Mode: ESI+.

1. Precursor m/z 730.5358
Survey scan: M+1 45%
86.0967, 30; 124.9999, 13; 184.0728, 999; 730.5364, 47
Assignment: Ion formula C40H77NO8P+; adduct and structure open. (p = 1.00). Eluted at 8.8 min. Collision energy 25.
Fragment ions: 730.5364 C40H77NO8P+ (precursor); 184.0728 C5H15NO4P+

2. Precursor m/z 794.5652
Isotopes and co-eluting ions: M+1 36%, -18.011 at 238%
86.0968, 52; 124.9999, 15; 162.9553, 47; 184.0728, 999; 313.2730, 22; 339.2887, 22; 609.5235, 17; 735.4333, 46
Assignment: Ion formula C45H81NO8P+; adduct and structure open. (p = 1.00). Eluted at 8.8 min. Collision energy 25.
Fragment ions: 184.0728 C5H15NO4P+; 86.0968 C5H12N+

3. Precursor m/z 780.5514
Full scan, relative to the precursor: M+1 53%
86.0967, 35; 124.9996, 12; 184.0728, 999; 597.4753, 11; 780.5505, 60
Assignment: Ion C44H79NO8P+, likely [M+H]+ of C44H78NO8P; structure open. (p = 1.00). Eluted at 8.8 min. Collision energy 25.
Fragment ions: 780.5505 C44H79NO8P+ (precursor); 184.0728 C5H15NO4P+

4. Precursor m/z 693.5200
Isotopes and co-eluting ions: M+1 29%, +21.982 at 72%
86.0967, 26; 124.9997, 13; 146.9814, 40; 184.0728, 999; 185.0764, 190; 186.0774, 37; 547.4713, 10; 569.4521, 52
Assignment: No confident match or formula. Eluted at 8.8 min. Collision energy 25.

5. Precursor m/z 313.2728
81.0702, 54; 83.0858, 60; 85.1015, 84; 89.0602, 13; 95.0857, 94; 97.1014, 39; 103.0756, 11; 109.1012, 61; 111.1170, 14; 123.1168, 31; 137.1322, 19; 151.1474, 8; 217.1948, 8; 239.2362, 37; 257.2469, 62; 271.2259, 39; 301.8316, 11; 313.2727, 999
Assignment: Ion formula C19H37O3+; adduct and structure open. May be an in-source fragment. (p = 1.00). Eluted at 8.8 min. Collision energy 25.
Fragment ions: 313.2727 C19H37O3+ (precursor); 271.2259 C16H31O3+ (loss of C3H6); 257.2469 C16H33O2+ (loss of C3H4O); 239.2362 C16H31O+ (loss of C3H6O2); 217.1948 C16H25+ (loss of C3H12O3); 151.1474 C11H19+; 137.1322 C10H17+; 123.1168 C9H15+; 111.1170 C8H15+; 109.1012 C8H13+; 103.0756 C5H11O2+; 97.1014 C7H13+; 95.0857 C7H11+; 85.1015 C6H13+; 83.0858 C6H11+; 81.0702 C6H9+

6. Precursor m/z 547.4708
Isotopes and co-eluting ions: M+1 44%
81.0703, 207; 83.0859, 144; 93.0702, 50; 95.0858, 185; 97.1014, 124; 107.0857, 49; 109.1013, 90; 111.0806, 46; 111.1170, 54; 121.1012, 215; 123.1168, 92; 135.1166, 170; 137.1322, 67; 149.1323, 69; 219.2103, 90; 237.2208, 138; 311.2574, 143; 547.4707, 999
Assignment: Ion formula C35H63O4+; adduct and structure open. (p = 0.99). Eluted at 8.8 min. Collision energy 25.
Fragment ions: 547.4707 C35H63O4+ (precursor); 311.2574 C19H35O3+; 237.2208 C16H29O+; 219.2103 C16H27+; 149.1323 C11H17+; 137.1322 C10H17+; 135.1166 C10H15+; 123.1168 C9H15+; 121.1012 C9H13+; 111.1170 C8H15+; 111.0806 C7H11O+; 109.1013 C8H13+; 107.0857 C8H11+; 97.1014 C7H13+; 95.0858 C7H11+; 93.0702 C7H9+; 83.0859 C6H11+; 81.0703 C6H9+

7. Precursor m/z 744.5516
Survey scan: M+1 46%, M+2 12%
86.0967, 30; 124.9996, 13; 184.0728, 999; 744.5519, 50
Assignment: Ion C41H79NO8P+, likely [M+H]+ of C41H78NO8P; structure open. (p = 1.00). Eluted at 8.8 min. Collision energy 25.
Fragment ions: 744.5519 C41H79NO8P+ (precursor); 184.0728 C5H15NO4P+

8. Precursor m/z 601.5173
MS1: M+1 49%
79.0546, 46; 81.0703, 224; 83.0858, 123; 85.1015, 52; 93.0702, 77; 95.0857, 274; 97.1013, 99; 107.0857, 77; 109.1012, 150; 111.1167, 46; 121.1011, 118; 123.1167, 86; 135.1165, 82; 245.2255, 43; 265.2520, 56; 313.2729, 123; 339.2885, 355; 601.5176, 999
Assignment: Ion formula C39H69O4+; adduct and structure open. (p = 1.00). Eluted at 8.8 min. Collision energy 25.
Fragment ions: 601.5176 C39H69O4+ (precursor); 339.2885 C21H39O3+; 313.2729 C19H37O3+; 265.2520 C18H33O+; 245.2255 C18H29+; 135.1165 C10H15+; 123.1167 C9H15+; 121.1011 C9H13+; 111.1167 C8H15+; 109.1012 C8H13+; 107.0857 C8H11+; 97.1013 C7H13+; 95.0857 C7H11+; 93.0702 C7H9+; 85.1015 C6H13+; 83.0858 C6H11+; 81.0703 C6H9+; 79.0546 C6H7+

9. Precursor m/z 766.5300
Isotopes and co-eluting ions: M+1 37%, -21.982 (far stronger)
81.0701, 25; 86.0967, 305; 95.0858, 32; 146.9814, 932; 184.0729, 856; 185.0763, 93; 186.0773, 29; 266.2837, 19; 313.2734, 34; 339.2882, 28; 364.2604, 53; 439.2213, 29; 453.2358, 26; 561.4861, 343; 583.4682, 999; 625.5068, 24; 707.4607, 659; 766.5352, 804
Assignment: Ion C41H78NNaO8P+, likely [M+Na]+ of C41H78NO8P; structure open. Likely class: Glycerophospholipids. (p = 0.95). Eluted at 8.8 min. Collision energy 25.
Fragment ions: 766.5352 C41H78NNaO8P+ (precursor); 707.4607 C38H69NaO8P+ (loss of C3H9N); 146.9814 C2H5NaO4P+; 86.0967 C5H12N+

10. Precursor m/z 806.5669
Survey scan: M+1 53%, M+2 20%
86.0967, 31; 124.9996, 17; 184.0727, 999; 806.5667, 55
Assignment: Lipid PC 38:6 (C46H80NO8P, [M+H]+); chains and positions are not fixed. (p = 0.96). Eluted at 8.9 min. Collision energy 25.
Fragment ions: 806.5667 C46H81NO8P+ (precursor); 184.0727 C5H15NO4P+

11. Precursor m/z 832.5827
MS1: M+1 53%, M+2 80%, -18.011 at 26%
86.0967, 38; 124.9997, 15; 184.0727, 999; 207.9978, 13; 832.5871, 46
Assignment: Ion C48H83NO8P+, likely [M+H]+ of C48H82NO8P; structure open. Likely class: Glycerophospholipids. (p = 1.00). Eluted at 8.9 min. Collision energy 25.
Fragment ions: 832.5871 C48H83NO8P+ (precursor); 184.0727 C5H15NO4P+

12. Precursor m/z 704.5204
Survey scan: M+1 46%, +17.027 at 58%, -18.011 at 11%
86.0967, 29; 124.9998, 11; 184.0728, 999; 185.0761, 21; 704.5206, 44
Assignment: Ion C38H75NO8P+, likely [M+H]+ of C38H74NO8P; structure open. (p = 0.96). Eluted at 8.9 min. Collision energy 25.
Fragment ions: 704.5206 C38H75NO8P+ (precursor); 184.0728 C5H15NO4P+

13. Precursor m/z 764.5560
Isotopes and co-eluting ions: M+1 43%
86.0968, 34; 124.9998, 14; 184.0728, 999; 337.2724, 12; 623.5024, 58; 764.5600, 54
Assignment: [M+H]+ of PC O-36:6, C44H78NO7P (rule-based lipid annotation). Eluted at 8.9 min. Collision energy 25.
Fragment ions: 764.5600 C44H79NO7P+ (precursor); 184.0728 C5H15NO4P+

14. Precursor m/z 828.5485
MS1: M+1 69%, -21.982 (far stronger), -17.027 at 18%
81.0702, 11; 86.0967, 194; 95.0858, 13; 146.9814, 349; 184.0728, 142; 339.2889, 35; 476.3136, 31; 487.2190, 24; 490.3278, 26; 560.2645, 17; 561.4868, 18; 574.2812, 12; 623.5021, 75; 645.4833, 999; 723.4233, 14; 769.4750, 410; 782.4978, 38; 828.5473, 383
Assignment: Ion C46H80NNaO8P+, likely [M+Na]+ of C46H80NO8P; structure open. (p = 0.95). Eluted at 8.9 min. Collision energy 25.
Fragment ions: 828.5473 C46H80NNaO8P+ (precursor); 645.4833 C34H71NaO7P+; 146.9814 C2H5NaO4P+; 86.0967 C5H12N+

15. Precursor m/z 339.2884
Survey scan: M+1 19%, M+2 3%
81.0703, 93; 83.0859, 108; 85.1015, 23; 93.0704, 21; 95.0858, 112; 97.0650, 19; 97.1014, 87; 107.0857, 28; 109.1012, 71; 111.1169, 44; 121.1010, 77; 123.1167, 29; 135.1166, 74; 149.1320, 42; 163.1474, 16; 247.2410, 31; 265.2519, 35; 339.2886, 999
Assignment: Ion formula C21H39O3+; adduct and structure open. May be an in-source fragment. (p = 1.00). Eluted at 8.9 min. Collision energy 25.
Fragment ions: 339.2886 C21H39O3+ (precursor); 265.2519 C18H33O+ (loss of C3H6O2); 163.1474 C12H19+; 149.1320 C11H17+; 135.1166 C10H15+; 123.1167 C9H15+; 121.1010 C9H13+; 111.1169 C8H15+; 109.1012 C8H13+; 107.0857 C8H11+; 97.1014 C7H13+; 97.0650 C6H9O+; 95.0858 C7H11+; 93.0704 C7H9+; 85.1015 C6H13+; 83.0859 C6H11+; 81.0703 C6H9+

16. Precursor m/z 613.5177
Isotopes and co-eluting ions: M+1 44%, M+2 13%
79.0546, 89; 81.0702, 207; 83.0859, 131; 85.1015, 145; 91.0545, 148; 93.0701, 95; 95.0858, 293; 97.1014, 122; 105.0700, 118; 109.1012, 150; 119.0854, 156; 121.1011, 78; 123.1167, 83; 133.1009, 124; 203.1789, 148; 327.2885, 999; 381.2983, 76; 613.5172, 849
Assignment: Ion formula C40H69O4+; adduct and structure open. Likely class: Glycerolipids. (p = 0.98). Eluted at 8.9 min. Collision energy 25.
Fragment ions: 613.5172 C40H69O4+ (precursor); 327.2885 C20H39O3+; 203.1789 C15H23+; 133.1009 C10H13+; 123.1167 C9H15+; 121.1011 C9H13+; 119.0854 C9H11+; 109.1012 C8H13+; 105.0700 C8H9+; 97.1014 C7H13+; 95.0858 C7H11+; 93.0701 C7H9+; 91.0545 C7H7+; 85.1015 C6H13+; 83.0859 C6H11+; 81.0702 C6H9+; 79.0546 C6H7+

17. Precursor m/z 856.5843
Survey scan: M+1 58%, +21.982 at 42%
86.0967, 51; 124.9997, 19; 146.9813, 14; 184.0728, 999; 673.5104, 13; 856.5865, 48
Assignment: Fragments are those of a phosphatidylcholine. Mass fits PC 42:9, C50H82NO8P, as [M+H]+. Eluted at 8.9 min. Collision energy 25.
Fragment ions: 856.5865 C50H83NO8P+ (precursor); 184.0728 C5H15NO4P+; 86.0967 C5H12N+

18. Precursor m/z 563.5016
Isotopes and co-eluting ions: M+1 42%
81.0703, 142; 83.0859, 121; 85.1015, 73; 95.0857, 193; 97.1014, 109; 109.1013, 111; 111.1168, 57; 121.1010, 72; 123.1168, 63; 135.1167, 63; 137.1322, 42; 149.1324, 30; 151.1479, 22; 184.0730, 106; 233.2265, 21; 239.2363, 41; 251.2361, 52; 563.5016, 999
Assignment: Level 4: C36H67O4+. Eluted at 8.9 min. Collision energy 25.
Fragment ions: 563.5016 C36H67O4+ (precursor); 251.2361 C17H31O+; 239.2363 C16H31O+; 233.2265 C17H29+; 184.0730 C9H12O4+•; 151.1479 C11H19+; 149.1324 C11H17+; 137.1322 C10H17+; 135.1167 C10H15+; 123.1168 C9H15+; 121.1010 C9H13+; 111.1168 C8H15+; 109.1013 C8H13+; 97.1014 C7H13+; 95.0857 C7H11+; 85.1015 C6H13+; 83.0859 C6H11+; 81.0703 C6H9+

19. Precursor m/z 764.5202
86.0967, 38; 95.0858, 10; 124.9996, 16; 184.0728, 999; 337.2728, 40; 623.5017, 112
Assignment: Ion formula C43H75NO8P+; adduct and structure open. (p = 0.99). Eluted at 8.9 min. Collision energy 25.
Fragment ions: 337.2728 C21H37O3+; 184.0728 C5H15NO4P+

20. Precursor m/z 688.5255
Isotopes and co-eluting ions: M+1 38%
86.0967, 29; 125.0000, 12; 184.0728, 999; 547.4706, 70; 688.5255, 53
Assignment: Ion C38H75NO7P+, likely [M+H]+ of C38H74NO7P; structure open. (p = 0.99). Eluted at 8.9 min. Collision energy 25.
Fragment ions: 688.5255 C38H75NO7P+ (precursor); 547.4706 C35H63O4+; 184.0728 C5H15NO4P+

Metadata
Organism: Homo sapiens
Acquired on: ABI Sciex 6600 TripleTOF
Material: Cultured cells
Strain: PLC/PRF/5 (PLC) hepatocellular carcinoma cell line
Genotype: circLARP2 knockout
Sample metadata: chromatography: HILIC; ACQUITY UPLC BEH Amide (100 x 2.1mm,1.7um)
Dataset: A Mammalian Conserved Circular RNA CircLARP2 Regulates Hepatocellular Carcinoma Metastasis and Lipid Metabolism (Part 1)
